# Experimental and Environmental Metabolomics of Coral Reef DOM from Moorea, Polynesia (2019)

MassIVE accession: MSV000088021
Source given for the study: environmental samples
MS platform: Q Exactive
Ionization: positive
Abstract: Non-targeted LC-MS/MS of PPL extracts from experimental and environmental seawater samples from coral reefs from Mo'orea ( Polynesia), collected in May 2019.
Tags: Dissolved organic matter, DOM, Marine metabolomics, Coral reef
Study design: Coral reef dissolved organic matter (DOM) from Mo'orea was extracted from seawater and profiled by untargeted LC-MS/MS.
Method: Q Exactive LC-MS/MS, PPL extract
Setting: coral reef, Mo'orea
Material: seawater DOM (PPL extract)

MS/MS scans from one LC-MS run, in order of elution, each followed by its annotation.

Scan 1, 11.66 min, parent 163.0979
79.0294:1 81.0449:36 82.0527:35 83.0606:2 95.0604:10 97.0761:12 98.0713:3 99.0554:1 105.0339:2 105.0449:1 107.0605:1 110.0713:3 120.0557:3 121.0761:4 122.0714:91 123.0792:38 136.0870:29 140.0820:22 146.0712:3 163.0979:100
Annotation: The ion is C8H11N4+.
Assigned peaks: m/z 81.0449 C4H5N2+ loss of C4H6N2 | m/z 95.0604 C5H7N2+ loss of C3H4N2 | m/z 97.0761 C5H9N2+ loss of C3H2N2 | m/z 121.0761 C7H9N2+ loss of CH2N2 | m/z 122.0714 C6H8N3+ loss of C2H3N | m/z 136.0870 C7H10N3+ loss of HCN | m/z 163.0979 C8H11N4+ (precursor)

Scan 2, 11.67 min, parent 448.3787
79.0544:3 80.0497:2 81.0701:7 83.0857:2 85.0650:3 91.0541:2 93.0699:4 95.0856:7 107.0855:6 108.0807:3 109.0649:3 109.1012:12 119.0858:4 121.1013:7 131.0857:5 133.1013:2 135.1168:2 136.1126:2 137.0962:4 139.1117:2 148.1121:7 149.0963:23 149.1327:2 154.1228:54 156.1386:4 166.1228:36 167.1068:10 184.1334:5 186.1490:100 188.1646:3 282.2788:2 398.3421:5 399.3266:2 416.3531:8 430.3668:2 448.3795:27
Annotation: The ion is C28H50NO3+.
Assigned peaks: m/z 81.0701 C6H9+ | m/z 95.0856 C7H11+ | m/z 107.0855 C8H11+ | m/z 109.1012 C8H13+ | m/z 131.0857 C10H11+ | m/z 148.1121 C10H14N+ | m/z 154.1228 C9H16NO+ | m/z 166.1228 C10H16NO+ | m/z 167.1068 C10H15O2+ | m/z 184.1334 C10H18NO2+ | m/z 186.1490 C10H20NO2+ | m/z 398.3421 C27H44NO+ loss of CH6O2 | m/z 416.3531 C27H46NO2+ loss of CH4O | m/z 448.3795 C28H50NO3+ (precursor)

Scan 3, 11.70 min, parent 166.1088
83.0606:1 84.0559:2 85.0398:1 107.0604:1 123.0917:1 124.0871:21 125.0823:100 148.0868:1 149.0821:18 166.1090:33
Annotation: The ion is C7H12N5+.
Assigned peaks: m/z 124.0871 C6H10N3+ loss of CH2N2 | m/z 125.0823 C5H9N4+ loss of C2H3N | m/z 149.0821 C7H9N4+ loss of NH3 | m/z 166.1090 C7H12N5+ (precursor)

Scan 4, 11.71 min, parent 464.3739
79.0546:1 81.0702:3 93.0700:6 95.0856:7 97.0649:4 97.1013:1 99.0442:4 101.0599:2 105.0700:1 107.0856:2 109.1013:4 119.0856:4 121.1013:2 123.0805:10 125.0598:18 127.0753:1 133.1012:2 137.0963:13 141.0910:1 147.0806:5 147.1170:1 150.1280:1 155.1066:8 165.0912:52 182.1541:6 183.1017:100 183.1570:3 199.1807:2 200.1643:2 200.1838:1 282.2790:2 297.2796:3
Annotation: The ion is C28H50NO4+.
Assigned peaks: m/z 93.0700 C7H9+ | m/z 95.0856 C7H11+ | m/z 99.0442 C5H7O2+ | m/z 119.0856 C9H11+ | m/z 125.0598 C7H9O2+ | m/z 137.0963 C9H13O+ | m/z 147.0806 C10H11O+ | m/z 155.1066 C9H15O2+ | m/z 165.0912 C10H13O2+ | m/z 182.1541 C11H20NO+ | m/z 183.1017 C10H15O3+

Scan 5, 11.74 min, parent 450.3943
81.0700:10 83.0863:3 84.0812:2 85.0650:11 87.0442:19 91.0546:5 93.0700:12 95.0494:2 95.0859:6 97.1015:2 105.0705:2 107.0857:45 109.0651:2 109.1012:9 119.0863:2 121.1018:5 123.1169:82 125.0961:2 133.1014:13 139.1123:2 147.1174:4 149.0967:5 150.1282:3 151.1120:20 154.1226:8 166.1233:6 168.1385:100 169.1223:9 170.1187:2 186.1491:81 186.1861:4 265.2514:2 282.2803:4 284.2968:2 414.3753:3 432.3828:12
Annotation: Likely formula C28H51NO3 ([M+H]+, ion C28H52NO3+).
Assigned peaks: m/z 81.0700 C6H9+ | m/z 85.0650 C5H9O+ | m/z 87.0442 C4H7O2+ | m/z 91.0546 C7H7+ | m/z 93.0700 C7H9+ | m/z 95.0859 C7H11+ | m/z 107.0857 C8H11+ | m/z 109.1012 C8H13+ | m/z 123.1169 C9H15+ | m/z 147.1174 C11H15+ | m/z 151.1120 C10H15O+ | m/z 154.1226 C9H16NO+ | m/z 166.1233 C10H16NO+ | m/z 168.1385 C10H18NO+ | m/z 169.1223 C10H17O2+ | m/z 186.1491 C10H20NO2+ | m/z 186.1861 C11H24NO+ | m/z 282.2803 C18H36NO+ loss of C10H16O2 | m/z 432.3828 C28H50NO2+ loss of H2O

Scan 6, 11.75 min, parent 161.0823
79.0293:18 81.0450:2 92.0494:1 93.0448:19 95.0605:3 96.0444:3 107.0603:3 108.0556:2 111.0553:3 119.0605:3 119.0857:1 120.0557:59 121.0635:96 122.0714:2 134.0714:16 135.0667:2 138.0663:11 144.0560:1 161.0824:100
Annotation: The ion is C8H9N4+.
Assigned peaks: m/z 79.0293 C4H3N2+ loss of C4H6N2 | m/z 93.0448 C5H5N2+ loss of C3H4N2 | m/z 120.0557 C6H6N3+ loss of C2H3N | m/z 121.0635 C6H7N3+• | m/z 134.0714 C7H8N3+ loss of HCN | m/z 161.0824 C8H9N4+ (precursor)

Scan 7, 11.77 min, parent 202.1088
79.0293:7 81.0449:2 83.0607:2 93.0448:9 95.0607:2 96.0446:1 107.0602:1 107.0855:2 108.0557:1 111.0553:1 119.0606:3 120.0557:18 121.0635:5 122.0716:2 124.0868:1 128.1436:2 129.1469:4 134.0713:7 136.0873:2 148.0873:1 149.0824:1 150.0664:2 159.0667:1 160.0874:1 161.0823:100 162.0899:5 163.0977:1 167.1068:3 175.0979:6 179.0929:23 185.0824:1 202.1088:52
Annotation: The ion is C10H12N5+.
Assigned peaks: m/z 79.0293 C4H3N2+ loss of C6H9N3 | m/z 93.0448 C5H5N2+ loss of C5H7N3 | m/z 120.0557 C6H6N3+ loss of C4H6N2 | m/z 134.0713 C7H8N3+ loss of C3H4N2 | m/z 161.0823 C8H9N4+ loss of C2H3N | m/z 175.0979 C9H11N4+ loss of HCN | m/z 202.1088 C10H12N5+ (precursor)

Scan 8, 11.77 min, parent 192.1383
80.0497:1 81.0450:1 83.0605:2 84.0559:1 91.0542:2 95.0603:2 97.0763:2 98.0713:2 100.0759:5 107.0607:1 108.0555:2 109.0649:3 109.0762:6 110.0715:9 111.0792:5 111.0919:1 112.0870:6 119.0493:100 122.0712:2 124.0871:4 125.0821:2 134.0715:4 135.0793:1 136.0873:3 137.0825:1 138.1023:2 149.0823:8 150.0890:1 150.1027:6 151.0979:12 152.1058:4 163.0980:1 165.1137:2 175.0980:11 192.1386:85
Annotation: The ion is C12H18NO+. Class: Benzene and substituted derivatives.
Assigned peaks: m/z 100.0759 C5H10NO+ loss of C7H8 | m/z 119.0493 C8H7O+ loss of C4H11N | m/z 192.1386 C12H18NO+ (precursor)

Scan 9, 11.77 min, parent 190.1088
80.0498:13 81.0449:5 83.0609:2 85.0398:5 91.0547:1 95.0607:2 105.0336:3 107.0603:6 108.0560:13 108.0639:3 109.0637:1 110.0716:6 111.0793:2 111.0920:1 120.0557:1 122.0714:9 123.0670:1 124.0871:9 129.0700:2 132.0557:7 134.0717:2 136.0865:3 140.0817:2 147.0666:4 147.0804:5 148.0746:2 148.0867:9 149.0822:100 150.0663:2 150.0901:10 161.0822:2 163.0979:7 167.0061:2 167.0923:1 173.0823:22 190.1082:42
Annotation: The ion is C9H12N5+.
Assigned peaks: m/z 80.0498 C5H6N+ loss of C4H6N4 | m/z 81.0449 C4H5N2+ loss of C5H7N3 | m/z 107.0603 C6H7N2+ loss of C3H5N3 | m/z 108.0560 C5H6N3+ loss of C4H6N2 | m/z 110.0716 C5H8N3+ loss of C4H4N2 | m/z 122.0714 C6H8N3+ loss of C3H4N2 | m/z 124.0871 C6H10N3+ loss of C3H2N2 | m/z 132.0557 C7H6N3+ loss of C2H6N2 | m/z 148.0867 C8H10N3+ loss of CH2N2 | m/z 149.0822 C7H9N4+ loss of C2H3N | m/z 163.0979 C8H11N4+ loss of HCN | m/z 173.0823 C9H9N4+ loss of NH3 | m/z 190.1082 C9H12N5+ (precursor)

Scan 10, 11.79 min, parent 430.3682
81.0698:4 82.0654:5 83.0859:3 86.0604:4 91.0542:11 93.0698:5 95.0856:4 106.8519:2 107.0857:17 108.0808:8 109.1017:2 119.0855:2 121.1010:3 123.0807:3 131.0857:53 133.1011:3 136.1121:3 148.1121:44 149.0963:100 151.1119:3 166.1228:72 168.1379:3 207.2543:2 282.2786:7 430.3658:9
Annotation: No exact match. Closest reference: FA 18:1 amide of tyramine ([M+H]+ 402.3367), shifted by +28.0313 (+C2H4). Likely C28H47NO2, observed as [M+H]+. The link is tentative.
Assigned peaks: m/z 81.0698 C6H9+ | m/z 83.0859 C6H11+ | m/z 91.0542 C7H7+ | m/z 93.0698 C7H9+ | m/z 95.0856 C7H11+ | m/z 107.0857 C8H11+ | m/z 109.1017 C8H13+ | m/z 119.0855 C9H11+ | m/z 131.0857 C10H11+ | m/z 166.1228 C10H16NO+ | m/z 282.2786 C18H36NO+ loss of C10H12O | m/z 430.3658 C28H48NO2+ (precursor)

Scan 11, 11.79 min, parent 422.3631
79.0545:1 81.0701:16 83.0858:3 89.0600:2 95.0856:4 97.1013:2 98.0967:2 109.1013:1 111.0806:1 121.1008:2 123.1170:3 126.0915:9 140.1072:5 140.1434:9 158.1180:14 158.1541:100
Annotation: Likely formula C26H47NO3 ([M+H]+, ion C26H48NO3+).
Assigned peaks: m/z 81.0701 C6H9+ | m/z 126.0915 C7H12NO+ | m/z 140.1072 C8H14NO+ | m/z 140.1434 C9H18N+ | m/z 158.1180 C8H16NO2+ | m/z 158.1541 C9H20NO+

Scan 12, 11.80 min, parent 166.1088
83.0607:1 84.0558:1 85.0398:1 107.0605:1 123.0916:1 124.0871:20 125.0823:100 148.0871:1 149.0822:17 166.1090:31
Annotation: The ion is C7H12N5+.
Assigned peaks: m/z 124.0871 C6H10N3+ loss of CH2N2 | m/z 125.0823 C5H9N4+ loss of C2H3N | m/z 149.0822 C7H9N4+ loss of NH3 | m/z 166.1090 C7H12N5+ (precursor)
